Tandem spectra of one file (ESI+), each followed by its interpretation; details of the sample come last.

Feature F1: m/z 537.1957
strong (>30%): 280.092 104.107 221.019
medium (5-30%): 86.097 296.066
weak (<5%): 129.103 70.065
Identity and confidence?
Fragment formulas: 280.092 C8H20NNaO6P+, 104.107 C5H14NO+, 86.097 C5H12N+. The ion is C16H40N2NaO12P2+. Class: Glycerophospholipids. Retention 0.2 min.

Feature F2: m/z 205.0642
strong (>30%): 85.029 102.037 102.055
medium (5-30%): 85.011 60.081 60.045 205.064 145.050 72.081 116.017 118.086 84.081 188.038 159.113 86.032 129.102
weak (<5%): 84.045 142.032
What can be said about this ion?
The ion is C7H13N2O3S+. Class: Carboxylic acids and derivatives. Retention 0.3 min.
Chance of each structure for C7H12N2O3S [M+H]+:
2-[(2-methyl-1,3-thiazolidine-4-carbonyl)amino]acetic acid, CC1NC(C(=O)NCC(=O)O)CS1, p=8%
C=CSCC(N)C(=O)NCC(=O)O (in silico), p=4%
none of these, p=88%

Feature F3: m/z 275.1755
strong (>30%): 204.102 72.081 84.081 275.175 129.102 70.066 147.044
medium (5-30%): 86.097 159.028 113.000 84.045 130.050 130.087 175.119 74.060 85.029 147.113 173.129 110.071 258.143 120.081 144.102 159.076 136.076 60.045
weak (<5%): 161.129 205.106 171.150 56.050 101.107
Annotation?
Fragments: 204.102 C12H14NO2+, 147.044 C9H7O2+, 86.097 C5H12N+, 84.081 C5H10N+, 72.081 C4H10N+, 70.066 C4H8N+. C16H23N2O2+ fits the precursor and fragments; [M+H]+ of C16H22N2O2. Structure not assigned. Retention 0.4 min.

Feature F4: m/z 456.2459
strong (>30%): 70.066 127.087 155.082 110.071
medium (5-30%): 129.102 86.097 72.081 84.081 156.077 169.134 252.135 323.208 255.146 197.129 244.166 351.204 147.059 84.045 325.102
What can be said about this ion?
Ion C20H34N5O7+, likely [M+H]+ of C20H33N5O7; structure open. Class: Polypeptides. Retention 0.6 min.
Chance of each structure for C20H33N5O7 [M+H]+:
CC(C)C(NC(=O)C1CCCN1C(=O)C1CCCN1C(=O)CN)C(=O)NC(CO)C(=O)O (in silico), p=22%
none of these, p=78%

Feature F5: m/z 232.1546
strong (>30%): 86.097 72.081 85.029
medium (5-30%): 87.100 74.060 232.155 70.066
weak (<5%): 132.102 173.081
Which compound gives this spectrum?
The ion is C11H22NO4+. Retention 0.7 min.

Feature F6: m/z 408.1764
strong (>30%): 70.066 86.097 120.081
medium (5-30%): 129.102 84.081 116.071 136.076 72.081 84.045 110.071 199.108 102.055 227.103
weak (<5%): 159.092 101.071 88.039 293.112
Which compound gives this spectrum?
Ion C19H26N3O7+, likely [M+H]+ of C19H25N3O7; structure open. Retention 0.7 min.
Chance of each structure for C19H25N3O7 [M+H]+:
Glu-Tyr-Pro, NC(CCC(=O)O)C(=O)NC(Cc1ccc(O)cc1)C(=O)N1CCCC1C(=O)O, p=13%
Pro-Glu-Tyr, O=C(O)CCC(NC(=O)C1CCCN1)C(=O)NC(Cc1ccc(O)cc1)C(=O)O, p=4%
none of these, p=83%

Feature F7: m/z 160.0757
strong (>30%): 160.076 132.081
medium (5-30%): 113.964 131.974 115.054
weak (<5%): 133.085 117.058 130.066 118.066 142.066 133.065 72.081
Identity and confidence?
The ion is C10H10NO+. Class: Indoles and derivatives. Retention 1.1 min.

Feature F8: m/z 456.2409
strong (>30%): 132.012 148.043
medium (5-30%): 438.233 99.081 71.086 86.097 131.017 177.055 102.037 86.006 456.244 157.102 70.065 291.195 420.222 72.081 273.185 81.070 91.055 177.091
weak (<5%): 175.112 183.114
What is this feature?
The ion is C23H38NO6S+. This ion alone may not settle the call. Retention 3.8 min.

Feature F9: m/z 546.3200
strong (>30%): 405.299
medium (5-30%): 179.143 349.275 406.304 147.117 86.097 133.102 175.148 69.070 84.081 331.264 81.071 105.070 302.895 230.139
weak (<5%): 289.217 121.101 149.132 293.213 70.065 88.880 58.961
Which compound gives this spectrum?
The ion is C27H49NO8P+. Class: Glycerophospholipids. Retention 5.3 min.

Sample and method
Sample origin: Mus musculus
Acquired on: Q Exactive
Method: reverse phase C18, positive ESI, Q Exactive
Extract: methanol-water (1:1)
Material: duodenum
Project: ABX 3D Mouse Plates 1-16
Tags: 3DMouse
MassIVE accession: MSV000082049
